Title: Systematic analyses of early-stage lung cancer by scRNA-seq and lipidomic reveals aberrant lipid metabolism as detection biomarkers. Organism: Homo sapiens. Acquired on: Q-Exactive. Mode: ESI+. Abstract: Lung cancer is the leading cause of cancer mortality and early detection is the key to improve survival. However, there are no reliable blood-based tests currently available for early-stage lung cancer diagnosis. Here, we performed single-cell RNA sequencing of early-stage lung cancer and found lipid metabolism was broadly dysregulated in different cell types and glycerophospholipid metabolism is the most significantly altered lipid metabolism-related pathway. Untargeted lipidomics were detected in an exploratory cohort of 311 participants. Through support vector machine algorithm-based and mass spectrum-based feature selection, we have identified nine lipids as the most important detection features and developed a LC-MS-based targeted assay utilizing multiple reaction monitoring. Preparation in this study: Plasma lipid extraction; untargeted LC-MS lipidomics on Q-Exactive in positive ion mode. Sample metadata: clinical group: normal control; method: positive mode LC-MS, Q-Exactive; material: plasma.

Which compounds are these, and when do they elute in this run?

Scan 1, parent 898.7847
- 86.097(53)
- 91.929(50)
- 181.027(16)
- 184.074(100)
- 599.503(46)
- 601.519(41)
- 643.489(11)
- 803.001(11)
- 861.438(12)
Precursor ion composition C57H104NO6+; no structure assigned. It comes off at 443 s.
Assigned peaks: m/z 86.097 C5H12N+; m/z 599.503 C39H67O4+; m/z 601.519 C39H69O4+

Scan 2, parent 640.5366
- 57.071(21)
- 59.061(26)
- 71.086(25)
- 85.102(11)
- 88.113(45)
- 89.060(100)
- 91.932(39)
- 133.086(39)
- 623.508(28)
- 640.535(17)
Ion formula C34H74NO9+; adduct and structure open. (p = 0.99). It comes off at 452 s.
Assigned peaks: m/z 57.071 C4H9+; m/z 71.086 C5H11+; m/z 85.102 C6H13+; m/z 623.508 C34H71O9+ (loss of NH3); m/z 640.535 C34H74NO9+ (precursor)

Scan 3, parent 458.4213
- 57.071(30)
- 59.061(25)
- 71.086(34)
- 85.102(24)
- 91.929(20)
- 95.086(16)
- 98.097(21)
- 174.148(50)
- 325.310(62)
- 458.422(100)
Ion formula C27H56NO4+; adduct and structure open. Likely class: Fatty Acyls. (p = 0.97). It comes off at 386 s.
Structure candidates for C27H55NO4 [M+H]+, most likely first: 12% CCCCCCCCCCCCCCCCCC(=O)OC(C)CN(CC(C)O)CC(C)O (in silico); 88% other
Assigned peaks: m/z 57.071 C4H9+; m/z 71.086 C5H11+; m/z 85.102 C6H13+; m/z 95.086 C7H11+; m/z 98.097 C6H12N+; m/z 174.148 C9H20NO2+; m/z 325.310 C21H41O2+; m/z 458.422 C27H56NO4+ (precursor)

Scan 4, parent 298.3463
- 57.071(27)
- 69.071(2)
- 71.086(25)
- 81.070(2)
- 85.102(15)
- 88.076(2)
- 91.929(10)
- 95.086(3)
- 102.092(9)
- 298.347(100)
Ion formula C20H44N+; adduct and structure open. (p = 1.00). It comes off at 408 s.
Assigned peaks: m/z 57.071 C4H9+; m/z 69.071 C5H9+; m/z 71.086 C5H11+; m/z 85.102 C6H13+; m/z 298.347 C20H44N+ (precursor)

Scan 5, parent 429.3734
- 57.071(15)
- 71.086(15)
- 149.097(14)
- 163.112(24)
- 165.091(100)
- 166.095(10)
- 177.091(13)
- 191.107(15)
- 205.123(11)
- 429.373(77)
Ion formula C29H49O2+; adduct and structure open. Likely class: Prenol lipids. (p = 0.98). It comes off at 493 s.
Structure candidates for C29H48O2 [M+H]+, most likely first: 26% Cc1c(C)c2c(c(C)c1O)CCC(C)(C=CCC(C)CCCC(C)CCCC(C)C)O2; 74% other
Assigned peaks: m/z 57.071 C4H9+; m/z 71.086 C5H11+; m/z 149.097 C10H13O+; m/z 163.112 C11H15O+; m/z 165.091 C10H13O2+; m/z 177.091 C11H13O2+; m/z 191.107 C12H15O2+; m/z 205.123 C13H17O2+; m/z 429.373 C29H49O2+ (precursor)

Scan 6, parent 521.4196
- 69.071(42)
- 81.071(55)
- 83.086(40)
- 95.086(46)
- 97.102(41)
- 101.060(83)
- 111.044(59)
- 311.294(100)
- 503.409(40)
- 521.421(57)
Formula only (level 4): ion C32H57O5+; adduct uncertain. It comes off at 408 s.
Assigned peaks: m/z 69.071 C5H9+; m/z 81.071 C6H9+; m/z 83.086 C6H11+; m/z 95.086 C7H11+; m/z 97.102 C7H13+; m/z 101.060 C5H9O2+; m/z 111.044 C6H7O2+; m/z 311.294 C20H39O2+; m/z 503.409 C32H55O4+ (loss of H2O); m/z 521.421 C32H57O5+ (precursor)

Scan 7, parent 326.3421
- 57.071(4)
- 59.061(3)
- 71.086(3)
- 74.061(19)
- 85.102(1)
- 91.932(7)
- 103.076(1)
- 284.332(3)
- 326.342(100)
Ion C21H44NO+, likely [M+H]+ of C21H43NO; structure open. (p = 0.95). It comes off at 533 s.
Structure candidates for C21H43NO [M+H]+, most likely first: 48% N-methyl-N-octadecylacetamide, CCCCCCCCCCCCCCCCCCN(C)C(C)=O; 52% other
Assigned peaks: m/z 57.071 C4H9+; m/z 71.086 C5H11+; m/z 74.061 C3H8NO+; m/z 85.102 C6H13+; m/z 284.332 C19H42N+ (loss of C2H2O); m/z 326.342 C21H44NO+ (precursor)

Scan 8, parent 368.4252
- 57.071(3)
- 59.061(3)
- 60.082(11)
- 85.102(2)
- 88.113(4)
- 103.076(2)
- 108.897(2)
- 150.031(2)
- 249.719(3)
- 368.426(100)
Ion formula C25H54N+; adduct and structure open. (p = 0.93). It comes off at 462 s.
Structure candidates for C25H54N [M]+, most likely first: 30% docosyl(trimethyl)azanium, CCCCCCCCCCCCCCCCCCCCCC[N+](C)(C)C; 70% other
Assigned peaks: m/z 57.071 C4H9+; m/z 60.082 C3H10N+; m/z 85.102 C6H13+; m/z 88.113 C5H14N+; m/z 368.426 C25H54N+ (precursor)

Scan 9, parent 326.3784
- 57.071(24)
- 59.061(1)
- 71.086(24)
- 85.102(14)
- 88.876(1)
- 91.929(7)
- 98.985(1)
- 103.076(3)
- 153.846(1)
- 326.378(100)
Ion formula C22H48N+; adduct and structure open. (p = 0.95). It comes off at 510 s.
Assigned peaks: m/z 57.071 C4H9+; m/z 71.086 C5H11+; m/z 85.102 C6H13+; m/z 326.378 C22H48N+ (precursor)

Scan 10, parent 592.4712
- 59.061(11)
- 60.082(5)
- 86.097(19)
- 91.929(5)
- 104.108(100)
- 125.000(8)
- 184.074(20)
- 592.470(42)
Lipid LPC O-24:1 (C32H66NO6P, [M+H]+); chains and positions are not fixed. (p = 0.94). It comes off at 536 s.
Assigned peaks: m/z 60.082 C3H10N+; m/z 86.097 C5H12N+; m/z 104.108 C5H14NO+; m/z 125.000 C2H6O4P+; m/z 592.470 C32H67NO6P+ (precursor)

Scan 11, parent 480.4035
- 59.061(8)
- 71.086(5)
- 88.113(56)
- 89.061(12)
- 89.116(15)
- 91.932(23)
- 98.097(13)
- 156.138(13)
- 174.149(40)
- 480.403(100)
Ion formula C27H55NNaO4+; adduct and structure open. Another ion of the same compound would help confirm this. (p = 0.95). It comes off at 475 s.
Assigned peaks: m/z 71.086 C5H11+; m/z 88.113 C5H14N+; m/z 98.097 C6H12N+; m/z 156.138 C9H18NO+; m/z 174.149 C9H20NO2+; m/z 480.403 C27H55NNaO4+ (precursor)

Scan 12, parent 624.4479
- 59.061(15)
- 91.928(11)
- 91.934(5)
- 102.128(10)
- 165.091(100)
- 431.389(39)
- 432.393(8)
Ion C35H62NO8+, likely [M+NH4]+ of C35H58O8; structure open. (p = 0.99). It comes off at 446 s.
Structure candidates for C35H58O8 [M+NH4]+, most likely first: 21% Cc1c(C)c2c(c(C)c1OC1OC(C(=O)O)C(O)C(O)C1O)CCC(C)(CCCC(C)CCCC(C)CCCC(C)C)O2 (in silico); 79% other
Assigned peaks: m/z 165.091 C10H13O2+; m/z 431.389 C29H51O2+

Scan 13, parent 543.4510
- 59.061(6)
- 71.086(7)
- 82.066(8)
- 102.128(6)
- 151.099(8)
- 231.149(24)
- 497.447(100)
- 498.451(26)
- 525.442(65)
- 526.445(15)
C34H59N2O3+ fits the precursor and fragments; [M+H]+ of C34H58N2O3. Structure not assigned. It comes off at 408 s.
Assigned peaks: m/z 59.061 C2H7N2+; m/z 71.086 C5H11+; m/z 82.066 C5H8N+; m/z 102.128 C6H16N+; m/z 231.149 C14H19N2O+; m/z 497.447 C33H57N2O+ (loss of CH2O2); m/z 525.442 C34H57N2O2+ (loss of H2O)

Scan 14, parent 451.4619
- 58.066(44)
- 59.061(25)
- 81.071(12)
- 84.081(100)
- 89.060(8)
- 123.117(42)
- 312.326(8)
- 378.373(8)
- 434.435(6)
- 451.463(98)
Ion C29H59N2O+, likely [M+H]+ of C29H58N2O; structure open. (p = 0.84). It comes off at 410 s.
Structure candidates for C29H58N2O [M+H]+, most likely first: 19% CCCCCCCCCCCCCCCCCCCC(=O)NC1CC(C)(C)NC(C)(C)C1 (in silico); 81% other
Assigned peaks: m/z 58.066 C3H8N+; m/z 59.061 C2H7N2+; m/z 81.071 C6H9+; m/z 84.081 C5H10N+; m/z 123.117 C9H15+; m/z 312.326 C20H42NO+; m/z 378.373 C25H48NO+ (loss of C4H11N); m/z 434.435 C29H56NO+ (loss of NH3); m/z 451.463 C29H59N2O+ (precursor)

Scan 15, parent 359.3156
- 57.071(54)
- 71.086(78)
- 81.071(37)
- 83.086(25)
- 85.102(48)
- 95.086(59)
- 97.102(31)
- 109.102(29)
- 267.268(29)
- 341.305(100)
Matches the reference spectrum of MG 18:0: C21H42O4, ion [M+H]+. It comes off at 397 s.
Assigned peaks: m/z 57.071 C4H9+; m/z 71.086 C5H11+; m/z 81.071 C6H9+; m/z 83.086 C6H11+; m/z 85.102 C6H13+; m/z 95.086 C7H11+; m/z 97.102 C7H13+; m/z 109.102 C8H13+; m/z 267.268 C18H35O+ (loss of C3H8O3); m/z 341.305 C21H41O3+ (loss of H2O)

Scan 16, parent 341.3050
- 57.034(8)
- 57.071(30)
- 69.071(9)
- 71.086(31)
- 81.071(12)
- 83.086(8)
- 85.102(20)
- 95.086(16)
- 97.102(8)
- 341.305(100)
Ion formula C21H41O3+; adduct and structure open. Possibly formed in the source. (p = 1.00). It comes off at 402 s.
Assigned peaks: m/z 57.034 C3H5O+; m/z 57.071 C4H9+; m/z 69.071 C5H9+; m/z 71.086 C5H11+; m/z 81.071 C6H9+; m/z 83.086 C6H11+; m/z 85.102 C6H13+; m/z 95.086 C7H11+; m/z 97.102 C7H13+; m/z 341.305 C21H41O3+ (precursor)

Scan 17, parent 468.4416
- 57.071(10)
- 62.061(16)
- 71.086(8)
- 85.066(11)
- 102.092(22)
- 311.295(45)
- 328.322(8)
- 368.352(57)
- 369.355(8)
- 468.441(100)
Ion C29H58NO3+, likely [M+H]+ of C29H57NO3; structure open. (p = 0.94). It comes off at 504 s.
Structure candidates for C29H57NO3 [M+H]+, most likely first: 49% CCCCCCCCCCCCCCCCCC(=O)OCCN1C(C)(C)CC(O)CC1(C)C; 51% other
Assigned peaks: m/z 57.071 C4H9+; m/z 62.061 C2H8NO+; m/z 71.086 C5H11+; m/z 85.066 C5H9O+; m/z 102.092 C5H12NO+; m/z 311.295 C20H39O2+; m/z 328.322 C20H42NO2+; m/z 368.352 C23H46NO2+; m/z 468.441 C29H58NO3+ (precursor)

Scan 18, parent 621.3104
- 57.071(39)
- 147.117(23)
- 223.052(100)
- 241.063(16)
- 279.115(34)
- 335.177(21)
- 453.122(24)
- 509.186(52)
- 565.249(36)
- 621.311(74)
Ion formula C33H51O7P2+; adduct and structure open. Likely class: Benzene and substituted derivatives. (p = 0.98). It comes off at 401 s.
Assigned peaks: m/z 57.071 C4H9+; m/z 147.117 C11H15+; m/z 241.063 C11H14O4P+; m/z 453.122 C21H27O7P2+; m/z 509.186 C25H35O7P2+; m/z 565.249 C29H43O7P2+ (loss of C4H8); m/z 621.311 C33H51O7P2+ (precursor)

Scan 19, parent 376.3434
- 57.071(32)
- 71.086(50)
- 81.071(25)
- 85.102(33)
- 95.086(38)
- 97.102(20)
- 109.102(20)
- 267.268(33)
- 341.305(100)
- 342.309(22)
[M+NH4]+ of C21H42O4. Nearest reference: MG 18:0; the fit is partial. It comes off at 398 s.
Assigned peaks: m/z 71.086 C5H11+; m/z 81.071 C6H9+; m/z 85.102 C6H13+; m/z 95.086 C7H11+; m/z 97.102 C7H13+; m/z 109.102 C8H13+; m/z 267.268 C18H35O+; m/z 341.305 C21H41O3+ (loss of H2O + NH3)

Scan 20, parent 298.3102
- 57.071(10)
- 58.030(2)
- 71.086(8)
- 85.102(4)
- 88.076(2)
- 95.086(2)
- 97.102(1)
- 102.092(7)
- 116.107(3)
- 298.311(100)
Ion C19H40NO+, likely [M+H]+ of C19H39NO; structure open. Likely class: Fatty Acyls. (p = 0.99). It comes off at 403 s.
Structure candidates for C19H39NO [M+H]+, most likely first: 49% N-methyloctadecanamide, CCCCCCCCCCCCCCCCCC(=O)NC; 7% nonadecanamide, CCCCCCCCCCCCCCCCCCC(N)=O; 44% other
Assigned peaks: m/z 57.071 C4H9+; m/z 58.030 C2H4NO+; m/z 71.086 C5H11+; m/z 85.102 C6H13+; m/z 88.076 C4H10NO+; m/z 95.086 C7H11+; m/z 97.102 C7H13+; m/z 102.092 C5H12NO+; m/z 116.107 C6H14NO+; m/z 298.311 C19H40NO+ (precursor)

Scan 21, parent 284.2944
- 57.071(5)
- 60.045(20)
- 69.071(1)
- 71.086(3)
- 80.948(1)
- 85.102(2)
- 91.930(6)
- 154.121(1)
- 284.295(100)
Ion C18H38NO+, likely [M+H]+ of C18H37NO; structure open. (p = 0.99). It comes off at 404 s.
Structure candidates for C18H37NO [M+H]+, most likely first: 40% N-hexadecylacetamide, CCCCCCCCCCCCCCCCNC(C)=O; 60% other
Assigned peaks: m/z 57.071 C4H9+; m/z 60.045 C2H6NO+; m/z 69.071 C5H9+; m/z 71.086 C5H11+; m/z 85.102 C6H13+; m/z 284.295 C18H38NO+ (precursor)

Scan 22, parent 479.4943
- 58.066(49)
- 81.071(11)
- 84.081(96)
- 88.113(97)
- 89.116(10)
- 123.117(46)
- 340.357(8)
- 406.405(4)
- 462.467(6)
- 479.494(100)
Ion C31H63N2O+, likely [M+H]+ of C31H62N2O; structure open. (p = 0.79). It comes off at 513 s.
Structure candidates for C31H62N2O [M+H]+, most likely first: 20% CCCCCCCCCCCCCCCCCCCCCC(=O)NC1CC(C)(C)NC(C)(C)C1 (in silico); 80% other
Assigned peaks: m/z 58.066 C3H8N+; m/z 81.071 C6H9+; m/z 84.081 C5H10N+; m/z 88.113 C5H14N+; m/z 123.117 C9H15+; m/z 340.357 C22H46NO+; m/z 406.405 C27H52NO+ (loss of C4H11N); m/z 462.467 C31H60NO+ (loss of NH3); m/z 479.494 C31H63N2O+ (precursor)

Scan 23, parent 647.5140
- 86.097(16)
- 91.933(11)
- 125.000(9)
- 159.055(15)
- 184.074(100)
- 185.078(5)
sphingomyelin; SM 30:1;O2; C35H71N2O6P; [M+H]+. It comes off at 483 s.
Assigned peaks: m/z 86.097 C5H12N+; m/z 125.000 C2H6O4P+; m/z 159.055 C9H7N2O+

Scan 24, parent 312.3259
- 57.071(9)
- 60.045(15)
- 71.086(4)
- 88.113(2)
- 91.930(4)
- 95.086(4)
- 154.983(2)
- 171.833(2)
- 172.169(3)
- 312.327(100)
Ion formula C20H42NO+; adduct and structure open. Possibly formed in the source. (p = 1.00). It comes off at 460 s.
Assigned peaks: m/z 57.071 C4H9+; m/z 60.045 C2H6NO+; m/z 71.086 C5H11+; m/z 88.113 C5H14N+; m/z 95.086 C7H11+; m/z 172.169 C10H22NO+; m/z 312.327 C20H42NO+ (precursor)

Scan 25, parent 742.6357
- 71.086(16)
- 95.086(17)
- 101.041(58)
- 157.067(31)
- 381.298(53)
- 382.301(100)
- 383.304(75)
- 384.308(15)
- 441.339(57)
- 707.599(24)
The ion is best explained as C47H84NO5+. It comes off at 399 s.
Assigned peaks: m/z 71.086 C5H11+; m/z 95.086 C7H11+; m/z 157.067 C11H9O+; m/z 441.339 C29H45O3+; m/z 707.599 C47H79O4+ (loss of H2O + NH3)
